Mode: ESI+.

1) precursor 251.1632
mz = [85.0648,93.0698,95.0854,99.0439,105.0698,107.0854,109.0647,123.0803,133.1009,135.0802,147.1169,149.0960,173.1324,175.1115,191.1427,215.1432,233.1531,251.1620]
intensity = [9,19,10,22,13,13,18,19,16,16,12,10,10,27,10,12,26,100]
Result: Unassigned. Elutes at 232 s.

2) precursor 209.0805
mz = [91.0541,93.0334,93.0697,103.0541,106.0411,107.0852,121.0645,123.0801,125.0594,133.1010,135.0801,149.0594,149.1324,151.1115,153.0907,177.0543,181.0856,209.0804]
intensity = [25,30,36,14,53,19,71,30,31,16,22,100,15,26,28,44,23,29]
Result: Ion formula C11H13O4+; adduct and structure open. (p = 1.00). Elutes at 226 s.
Fragment ions: 209.0804 C11H13O4+ precursor | 181.0856 C10H13O3+ | 177.0543 C10H9O3+ | 153.0907 C9H13O2+ | 149.0594 C9H9O2+ | 135.0801 C9H11O+ | 125.0594 C7H9O2+ | 123.0801 C8H11O+ | 121.0645 C8H9O+ | 107.0852 C8H11+ | 106.0411 C7H6O+• | 103.0541 C8H7+ | 93.0697 C7H9+ | 93.0334 C6H5O+ | 91.0541 C7H7+

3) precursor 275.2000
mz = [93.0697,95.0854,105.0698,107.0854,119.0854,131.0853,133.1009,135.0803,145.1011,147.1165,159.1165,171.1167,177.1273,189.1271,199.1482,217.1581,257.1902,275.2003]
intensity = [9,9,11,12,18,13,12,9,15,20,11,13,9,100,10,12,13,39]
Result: Ion formula C18H27O2+; adduct and structure open. (p = 1.00). Elutes at 221 s.
Fragment ions: 275.2003 C18H27O2+ precursor | 257.1902 C18H25O+ | 217.1581 C15H21O+ | 199.1482 C15H19+ | 189.1271 C13H17O+ | 177.1273 C12H17O+ | 171.1167 C13H15+ | 159.1165 C12H15+ | 147.1165 C11H15+ | 145.1011 C11H13+ | 135.0803 C9H11O+ | 133.1009 C10H13+ | 131.0853 C10H11+ | 119.0854 C9H11+ | 107.0854 C8H11+ | 105.0698 C8H9+ | 95.0854 C7H11+ | 93.0697 C7H9+

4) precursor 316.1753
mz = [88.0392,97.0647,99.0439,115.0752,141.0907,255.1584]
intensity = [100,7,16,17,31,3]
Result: Precursor ion composition C15H26NO6+; no structure assigned. Elutes at 215 s.
Fragment ions: 141.0907 C8H13O2+ | 115.0752 C6H11O2+ | 99.0439 C5H7O2+ | 97.0647 C6H9O+ | 88.0392 C3H6NO2+

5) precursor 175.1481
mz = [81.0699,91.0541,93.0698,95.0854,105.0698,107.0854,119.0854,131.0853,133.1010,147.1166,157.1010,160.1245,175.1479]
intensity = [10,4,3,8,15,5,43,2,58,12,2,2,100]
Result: Ion formula C13H19+; adduct and structure open. (p = 1.00). Elutes at 232 s.
Fragment ions: 175.1479 C13H19+ precursor | 147.1166 C11H15+ | 133.1010 C10H13+ | 119.0854 C9H11+ | 107.0854 C8H11+ | 105.0698 C8H9+ | 95.0854 C7H11+ | 93.0698 C7H9+ | 91.0541 C7H7+ | 81.0699 C6H9+

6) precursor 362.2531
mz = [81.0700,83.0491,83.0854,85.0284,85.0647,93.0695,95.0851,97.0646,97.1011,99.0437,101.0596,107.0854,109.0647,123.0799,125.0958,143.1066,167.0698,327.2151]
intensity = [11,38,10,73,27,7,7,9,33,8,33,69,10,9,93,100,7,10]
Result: Ion C18H36NO6+, likely [M+NH4]+ of C18H32O6; structure open. (p = 0.98). Elutes at 222 s.
Fragment ions: 327.2151 C18H31O5+ | 167.0698 C9H11O3+ | 143.1066 C8H15O2+ | 123.0799 C8H11O+ | 109.0647 C7H9O+ | 107.0854 C8H11+ | 101.0596 C5H9O2+ | 99.0437 C5H7O2+ | 97.1011 C7H13+ | 97.0646 C6H9O+ | 95.0851 C7H11+ | 93.0695 C7H9+ | 85.0647 C5H9O+ | 85.0284 C4H5O2+ | 83.0854 C6H11+ | 83.0491 C5H7O+ | 81.0700 C6H9+

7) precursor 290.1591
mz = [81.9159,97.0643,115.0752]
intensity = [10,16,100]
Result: Ion formula C13H24NO6+; adduct and structure open. (p = 0.93). Elutes at 212 s.
Fragment ions: 115.0752 C6H11O2+ | 97.0643 C6H9O+

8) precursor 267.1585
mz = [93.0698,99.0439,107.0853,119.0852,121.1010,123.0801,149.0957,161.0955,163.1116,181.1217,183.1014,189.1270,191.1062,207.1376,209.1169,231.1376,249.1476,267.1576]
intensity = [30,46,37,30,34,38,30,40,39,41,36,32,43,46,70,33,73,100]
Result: Ion formula C15H23O4+; adduct and structure open. (p = 1.00). Elutes at 225 s.
Fragment ions: 267.1576 C15H23O4+ precursor | 249.1476 C15H21O3+ | 231.1376 C15H19O2+ | 209.1169 C12H17O3+ | 207.1376 C13H19O2+ | 191.1062 C12H15O2+ | 189.1270 C13H17O+ | 183.1014 C10H15O3+ | 181.1217 C11H17O2+ | 163.1116 C11H15O+ | 161.0955 C11H13O+ | 149.0957 C10H13O+ | 123.0801 C8H11O+ | 121.1010 C9H13+ | 119.0852 C9H11+ | 107.0853 C8H11+ | 99.0439 C5H7O2+ | 93.0698 C7H9+

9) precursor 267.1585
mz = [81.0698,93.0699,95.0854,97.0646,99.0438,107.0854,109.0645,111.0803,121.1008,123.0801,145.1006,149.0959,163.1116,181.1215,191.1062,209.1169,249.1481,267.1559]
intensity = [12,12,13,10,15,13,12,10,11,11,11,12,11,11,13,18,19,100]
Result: No annotation. Elutes at 214 s.

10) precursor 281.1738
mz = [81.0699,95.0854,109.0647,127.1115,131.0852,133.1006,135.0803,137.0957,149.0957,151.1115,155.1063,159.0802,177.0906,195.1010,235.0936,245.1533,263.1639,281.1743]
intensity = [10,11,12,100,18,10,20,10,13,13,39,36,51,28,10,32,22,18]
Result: Ion formula C16H25O4+; adduct and structure open. (p = 0.99). Elutes at 227 s.
Fragment ions: 281.1743 C16H25O4+ precursor | 263.1639 C16H23O3+ | 245.1533 C16H21O2+ | 195.1010 C11H15O3+ | 177.0906 C11H13O2+ | 155.1063 C9H15O2+ | 151.1115 C10H15O+ | 149.0957 C10H13O+ | 137.0957 C9H13O+ | 135.0803 C9H11O+ | 133.1006 C10H13+ | 131.0852 C10H11+ | 127.1115 C8H15O+ | 109.0647 C7H9O+ | 95.0854 C7H11+ | 81.0699 C6H9+

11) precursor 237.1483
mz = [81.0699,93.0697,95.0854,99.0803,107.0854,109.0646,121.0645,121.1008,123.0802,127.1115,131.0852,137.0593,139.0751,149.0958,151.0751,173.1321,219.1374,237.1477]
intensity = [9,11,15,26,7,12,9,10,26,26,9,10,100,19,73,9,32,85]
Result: Ion formula C14H21O3+; adduct and structure open. (p = 1.00). Elutes at 210 s.
Fragment ions: 237.1477 C14H21O3+ precursor | 219.1374 C14H19O2+ | 173.1321 C13H17+ | 151.0751 C9H11O2+ | 149.0958 C10H13O+ | 139.0751 C8H11O2+ | 137.0593 C8H9O2+ | 131.0852 C10H11+ | 127.1115 C8H15O+ | 123.0802 C8H11O+ | 121.1008 C9H13+ | 121.0645 C8H9O+ | 109.0646 C7H9O+ | 107.0854 C8H11+ | 99.0803 C6H11O+ | 95.0854 C7H11+ | 93.0697 C7H9+ | 81.0699 C6H9+

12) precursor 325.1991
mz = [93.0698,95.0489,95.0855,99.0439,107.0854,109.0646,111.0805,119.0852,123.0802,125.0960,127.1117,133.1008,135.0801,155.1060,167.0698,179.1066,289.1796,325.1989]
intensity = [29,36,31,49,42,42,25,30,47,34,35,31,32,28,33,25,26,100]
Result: Ion formula C18H29O5+; adduct and structure open. (p = 0.92). Elutes at 218 s.
Fragment ions: 325.1989 C18H29O5+ precursor | 289.1796 C18H25O3+ | 179.1066 C11H15O2+ | 167.0698 C9H11O3+ | 155.1060 C9H15O2+ | 135.0801 C9H11O+ | 133.1008 C10H13+ | 127.1117 C8H15O+ | 123.0802 C8H11O+ | 119.0852 C9H11+ | 111.0805 C7H11O+ | 109.0646 C7H9O+ | 107.0854 C8H11+ | 99.0439 C5H7O2+ | 95.0855 C7H11+ | 95.0489 C6H7O+ | 93.0698 C7H9+

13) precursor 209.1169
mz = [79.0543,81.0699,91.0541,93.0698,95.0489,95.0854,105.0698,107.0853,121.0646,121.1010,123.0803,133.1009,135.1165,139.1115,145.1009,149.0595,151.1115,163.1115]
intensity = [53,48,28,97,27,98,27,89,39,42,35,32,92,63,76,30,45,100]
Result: Ion formula C12H17O3+; adduct and structure open. (p = 1.00). Elutes at 222 s.
Fragment ions: 163.1115 C11H15O+ | 151.1115 C10H15O+ | 149.0595 C9H9O2+ | 145.1009 C11H13+ | 139.1115 C9H15O+ | 135.1165 C10H15+ | 133.1009 C10H13+ | 123.0803 C8H11O+ | 121.1010 C9H13+ | 121.0646 C8H9O+ | 107.0853 C8H11+ | 105.0698 C8H9+ | 95.0854 C7H11+ | 95.0489 C6H7O+ | 93.0698 C7H9+ | 91.0541 C7H7+ | 81.0699 C6H9+ | 79.0543 C6H7+

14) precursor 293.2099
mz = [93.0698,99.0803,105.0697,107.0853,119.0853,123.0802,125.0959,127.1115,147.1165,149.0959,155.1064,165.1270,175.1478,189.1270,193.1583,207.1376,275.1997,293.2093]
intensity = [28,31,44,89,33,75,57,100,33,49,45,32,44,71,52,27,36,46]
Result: Ion formula C18H29O3+; adduct and structure open. (p = 1.00). Elutes at 228 s.
Fragment ions: 293.2093 C18H29O3+ precursor | 275.1997 C18H27O2+ | 207.1376 C13H19O2+ | 193.1583 C13H21O+ | 189.1270 C13H17O+ | 175.1478 C13H19+ | 165.1270 C11H17O+ | 155.1064 C9H15O2+ | 149.0959 C10H13O+ | 147.1165 C11H15+ | 127.1115 C8H15O+ | 123.0802 C8H11O+ | 119.0853 C9H11+ | 107.0853 C8H11+ | 105.0697 C8H9+ | 99.0803 C6H11O+ | 93.0698 C7H9+

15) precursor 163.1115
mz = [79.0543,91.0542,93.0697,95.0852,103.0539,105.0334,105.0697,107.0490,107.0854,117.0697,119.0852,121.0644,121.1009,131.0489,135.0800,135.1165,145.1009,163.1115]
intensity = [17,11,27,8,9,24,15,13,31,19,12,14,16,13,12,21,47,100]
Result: Ion formula C11H15O+; adduct and structure open. (p = 1.00) Possibly an in-source product of scan 13. Elutes at 224 s.
Fragment ions: 163.1115 C11H15O+ precursor | 145.1009 C11H13+ | 135.1165 C10H15+ | 135.0800 C9H11O+ | 121.1009 C9H13+ | 121.0644 C8H9O+ | 119.0852 C9H11+ | 117.0697 C9H9+ | 107.0854 C8H11+ | 107.0490 C7H7O+ | 105.0697 C8H9+ | 105.0334 C7H5O+ | 103.0539 C8H7+ | 95.0852 C7H11+ | 93.0697 C7H9+ | 91.0542 C7H7+ | 79.0543 C6H7+

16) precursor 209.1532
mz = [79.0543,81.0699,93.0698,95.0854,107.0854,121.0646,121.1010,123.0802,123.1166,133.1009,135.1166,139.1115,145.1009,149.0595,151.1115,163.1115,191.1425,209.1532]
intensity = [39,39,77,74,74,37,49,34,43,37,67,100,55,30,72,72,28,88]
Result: Ion formula C13H21O2+; adduct and structure open. (p = 1.00). Elutes at 221 s.
Fragment ions: 209.1532 C13H21O2+ precursor | 191.1425 C13H19O+ | 163.1115 C11H15O+ | 151.1115 C10H15O+ | 145.1009 C11H13+ | 139.1115 C9H15O+ | 135.1166 C10H15+ | 133.1009 C10H13+ | 123.1166 C9H15+ | 123.0802 C8H11O+ | 121.1010 C9H13+ | 121.0646 C8H9O+ | 107.0854 C8H11+ | 95.0854 C7H11+ | 93.0698 C7H9+ | 81.0699 C6H9+ | 79.0543 C6H7+

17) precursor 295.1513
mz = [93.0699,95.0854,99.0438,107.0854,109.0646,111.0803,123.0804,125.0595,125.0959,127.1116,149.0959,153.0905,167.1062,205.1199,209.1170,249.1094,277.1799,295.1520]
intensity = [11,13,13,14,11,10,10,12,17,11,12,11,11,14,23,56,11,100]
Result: Ion formula C14H24NaO5+; adduct and structure open. Another ion of the same compound would help confirm this. (p = 0.91). Elutes at 220 s.
Fragment ions: 295.1520 C14H24NaO5+ precursor | 249.1094 C12H18NaO4+ | 209.1170 C12H17O3+ | 205.1199 C11H18NaO2+ | 167.1062 C10H15O2+ | 153.0905 C9H13O2+ | 149.0959 C10H13O+ | 127.1116 C8H15O+ | 125.0595 C7H9O2+ | 123.0804 C8H11O+ | 111.0803 C7H11O+ | 109.0646 C7H9O+ | 107.0854 C8H11+ | 99.0438 C5H7O2+ | 95.0854 C7H11+ | 93.0699 C7H9+

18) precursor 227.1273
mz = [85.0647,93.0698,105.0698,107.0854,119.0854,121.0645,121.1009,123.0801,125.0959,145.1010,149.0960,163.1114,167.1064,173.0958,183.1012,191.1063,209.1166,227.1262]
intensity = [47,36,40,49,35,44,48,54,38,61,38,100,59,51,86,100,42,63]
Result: Ion formula C12H19O4+; adduct and structure open. (p = 1.00). Elutes at 219 s.
Fragment ions: 227.1262 C12H19O4+ precursor | 209.1166 C12H17O3+ | 191.1063 C12H15O2+ | 183.1012 C10H15O3+ | 173.0958 C12H13O+ | 167.1064 C10H15O2+ | 163.1114 C11H15O+ | 149.0960 C10H13O+ | 145.1010 C11H13+ | 123.0801 C8H11O+ | 121.1009 C9H13+ | 121.0645 C8H9O+ | 119.0854 C9H11+ | 107.0854 C8H11+ | 105.0698 C8H9+ | 93.0698 C7H9+ | 85.0647 C5H9O+

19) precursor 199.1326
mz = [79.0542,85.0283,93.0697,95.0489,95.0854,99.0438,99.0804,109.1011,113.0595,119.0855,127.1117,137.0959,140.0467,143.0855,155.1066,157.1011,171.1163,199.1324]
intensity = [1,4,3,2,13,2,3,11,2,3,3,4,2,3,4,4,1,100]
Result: Ion formula C11H19O3+; adduct and structure open. (p = 0.99). Elutes at 231 s.
Fragment ions: 199.1324 C11H19O3+ precursor | 155.1066 C9H15O2+ | 137.0959 C9H13O+ | 127.1117 C8H15O+ | 119.0855 C9H11+ | 113.0595 C6H9O2+ | 109.1011 C8H13+ | 99.0804 C6H11O+ | 99.0438 C5H7O2+ | 95.0854 C7H11+ | 95.0489 C6H7O+ | 93.0697 C7H9+ | 85.0283 C4H5O2+ | 79.0542 C6H7+

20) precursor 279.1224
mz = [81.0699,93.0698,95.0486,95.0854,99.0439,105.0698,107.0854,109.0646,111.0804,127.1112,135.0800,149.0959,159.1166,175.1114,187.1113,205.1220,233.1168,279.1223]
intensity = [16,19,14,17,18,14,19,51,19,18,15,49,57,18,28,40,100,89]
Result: Ion C15H19O5+, likely [M+H]+ of C15H18O5; structure open. (p = 0.81). Elutes at 223 s.
Fragment ions: 279.1223 C15H19O5+ precursor | 233.1168 C14H17O3+ | 205.1220 C13H17O2+ | 187.1113 C13H15O+ | 175.1114 C12H15O+ | 159.1166 C12H15+ | 149.0959 C10H13O+ | 135.0800 C9H11O+ | 127.1112 C8H15O+ | 111.0804 C7H11O+ | 109.0646 C7H9O+ | 107.0854 C8H11+ | 105.0698 C8H9+ | 99.0439 C5H7O2+ | 95.0854 C7H11+ | 95.0486 C6H7O+ | 93.0698 C7H9+ | 81.0699 C6H9+

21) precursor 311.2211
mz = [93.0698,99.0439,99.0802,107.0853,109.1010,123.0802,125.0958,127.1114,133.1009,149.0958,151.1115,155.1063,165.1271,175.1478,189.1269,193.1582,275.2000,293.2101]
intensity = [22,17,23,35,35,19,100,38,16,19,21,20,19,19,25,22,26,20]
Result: Ion formula C18H31O4+; adduct and structure open. (p = 1.00). Elutes at 224 s.
Fragment ions: 293.2101 C18H29O3+ | 275.2000 C18H27O2+ | 193.1582 C13H21O+ | 175.1478 C13H19+ | 165.1271 C11H17O+ | 155.1063 C9H15O2+ | 151.1115 C10H15O+ | 149.0958 C10H13O+ | 133.1009 C10H13+ | 127.1114 C8H15O+ | 123.0802 C8H11O+ | 109.1010 C8H13+ | 107.0853 C8H11+ | 99.0802 C6H11O+ | 99.0439 C5H7O2+ | 93.0698 C7H9+

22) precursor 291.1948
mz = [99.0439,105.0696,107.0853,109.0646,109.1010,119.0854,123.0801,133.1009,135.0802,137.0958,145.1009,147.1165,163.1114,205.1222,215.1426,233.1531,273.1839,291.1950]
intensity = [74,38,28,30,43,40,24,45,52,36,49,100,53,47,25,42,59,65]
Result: Ion formula C18H27O3+; adduct and structure open. (p = 1.00). Elutes at 216 s.
Fragment ions: 291.1950 C18H27O3+ precursor | 273.1839 C18H25O2+ | 233.1531 C15H21O2+ | 215.1426 C15H19O+ | 205.1222 C13H17O2+ | 163.1114 C11H15O+ | 147.1165 C11H15+ | 145.1009 C11H13+ | 137.0958 C9H13O+ | 135.0802 C9H11O+ | 133.1009 C10H13+ | 123.0801 C8H11O+ | 119.0854 C9H11+ | 109.1010 C8H13+ | 109.0646 C7H9O+ | 107.0853 C8H11+ | 105.0696 C8H9+ | 99.0439 C5H7O2+

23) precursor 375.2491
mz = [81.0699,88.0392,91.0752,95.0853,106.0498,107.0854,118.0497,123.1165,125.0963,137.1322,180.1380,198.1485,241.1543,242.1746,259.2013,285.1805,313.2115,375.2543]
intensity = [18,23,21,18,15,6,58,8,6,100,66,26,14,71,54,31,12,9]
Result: Ion C18H35N2O6+, likely [M+H]+ of C18H34N2O6; structure open. (p = 0.93). Elutes at 221 s.
Fragment ions: 313.2115 C16H29N2O4+ | 285.1805 C14H25N2O4+ | 259.2013 C13H27N2O3+ | 242.1746 C13H24NO3+ | 241.1543 C12H21N2O3+ | 198.1485 C11H20NO2+ | 180.1380 C11H18NO+ | 137.1322 C10H17+ | 123.1165 C9H15+ | 118.0497 C4H8NO3+ | 107.0854 C8H11+ | 106.0498 C3H8NO3+ | 95.0853 C7H11+ | 91.0752 C4H11O2+ | 88.0392 C3H6NO2+ | 81.0699 C6H9+

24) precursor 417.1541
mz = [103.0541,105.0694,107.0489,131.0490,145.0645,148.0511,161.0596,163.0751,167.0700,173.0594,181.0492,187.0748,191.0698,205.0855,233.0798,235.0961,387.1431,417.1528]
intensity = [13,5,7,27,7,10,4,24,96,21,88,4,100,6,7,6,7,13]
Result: Ion formula C22H25O8+; adduct and structure open. Likely class: Furanoid lignans. (p = 0.97). Elutes at 229 s.
Fragment ions: 417.1528 C22H25O8+ precursor | 387.1431 C21H23O7+ | 235.0961 C13H15O4+ | 233.0798 C13H13O4+ | 205.0855 C12H13O3+ | 191.0698 C11H11O3+ | 181.0492 C9H9O4+ | 173.0594 C11H9O2+ | 167.0700 C9H11O3+ | 163.0751 C10H11O2+ | 145.0645 C10H9O+ | 131.0490 C9H7O+ | 107.0489 C7H7O+ | 105.0694 C8H9+ | 103.0541 C8H7+

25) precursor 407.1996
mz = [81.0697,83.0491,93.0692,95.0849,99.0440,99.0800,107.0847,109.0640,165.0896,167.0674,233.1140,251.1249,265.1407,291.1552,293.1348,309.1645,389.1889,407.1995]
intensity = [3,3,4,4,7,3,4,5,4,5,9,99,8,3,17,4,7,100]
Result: Not annotated. Elutes at 222 s.

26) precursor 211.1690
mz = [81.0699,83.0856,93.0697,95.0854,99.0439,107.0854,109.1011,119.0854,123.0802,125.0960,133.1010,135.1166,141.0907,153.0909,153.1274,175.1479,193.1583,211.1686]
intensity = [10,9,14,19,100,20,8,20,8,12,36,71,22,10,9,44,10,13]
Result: Ion C13H23O2+, likely [M+H]+ of C13H22O2; structure open. (p = 0.98). Elutes at 232 s.
Fragment ions: 211.1686 C13H23O2+ precursor | 193.1583 C13H21O+ | 175.1479 C13H19+ | 153.1274 C10H17O+ | 153.0909 C9H13O2+ | 141.0907 C8H13O2+ | 135.1166 C10H15+ | 133.1010 C10H13+ | 123.0802 C8H11O+ | 109.1011 C8H13+ | 107.0854 C8H11+ | 99.0439 C5H7O2+ | 95.0854 C7H11+ | 93.0697 C7H9+ | 83.0856 C6H11+ | 81.0699 C6H9+

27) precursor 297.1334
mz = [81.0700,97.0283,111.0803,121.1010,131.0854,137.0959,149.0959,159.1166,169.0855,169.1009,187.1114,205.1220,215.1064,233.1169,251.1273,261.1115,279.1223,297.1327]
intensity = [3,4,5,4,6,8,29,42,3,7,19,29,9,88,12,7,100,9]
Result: Ion formula C15H21O6+; adduct and structure open. (p = 0.96). Elutes at 217 s.
Fragment ions: 297.1327 C15H21O6+ precursor | 279.1223 C15H19O5+ | 261.1115 C15H17O4+ | 251.1273 C14H19O4+ | 233.1169 C14H17O3+ | 215.1064 C14H15O2+ | 205.1220 C13H17O2+ | 187.1114 C13H15O+ | 169.1009 C13H13+ | 159.1166 C12H15+ | 149.0959 C10H13O+ | 137.0959 C9H13O+ | 131.0854 C10H11+ | 121.1010 C9H13+ | 111.0803 C7H11O+

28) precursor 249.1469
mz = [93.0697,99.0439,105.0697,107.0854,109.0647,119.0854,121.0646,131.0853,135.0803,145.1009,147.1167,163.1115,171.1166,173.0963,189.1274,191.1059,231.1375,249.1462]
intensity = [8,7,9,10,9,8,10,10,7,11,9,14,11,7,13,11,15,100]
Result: No annotation. Elutes at 214 s.

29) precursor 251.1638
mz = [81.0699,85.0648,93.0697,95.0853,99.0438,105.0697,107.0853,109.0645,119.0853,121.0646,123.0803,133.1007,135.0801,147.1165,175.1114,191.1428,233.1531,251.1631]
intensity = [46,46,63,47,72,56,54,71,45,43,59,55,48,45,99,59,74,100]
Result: Ion formula C15H23O3+; adduct and structure open. (p = 1.00). Elutes at 211 s.
Fragment ions: 251.1631 C15H23O3+ precursor | 233.1531 C15H21O2+ | 191.1428 C13H19O+ | 175.1114 C12H15O+ | 147.1165 C11H15+ | 135.0801 C9H11O+ | 133.1007 C10H13+ | 123.0803 C8H11O+ | 121.0646 C8H9O+ | 119.0853 C9H11+ | 109.0645 C7H9O+ | 107.0853 C8H11+ | 105.0697 C8H9+ | 99.0438 C5H7O2+ | 95.0853 C7H11+ | 93.0697 C7H9+ | 85.0648 C5H9O+ | 81.0699 C6H9+

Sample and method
Study organism: Homo sapiens
MS platform: Q Exactive
Study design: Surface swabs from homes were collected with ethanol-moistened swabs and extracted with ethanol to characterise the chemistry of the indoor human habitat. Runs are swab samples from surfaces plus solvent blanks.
Material: surface swab
Extract: ethanol
Setting: house
Dataset: Homechem LCMS data
Accession: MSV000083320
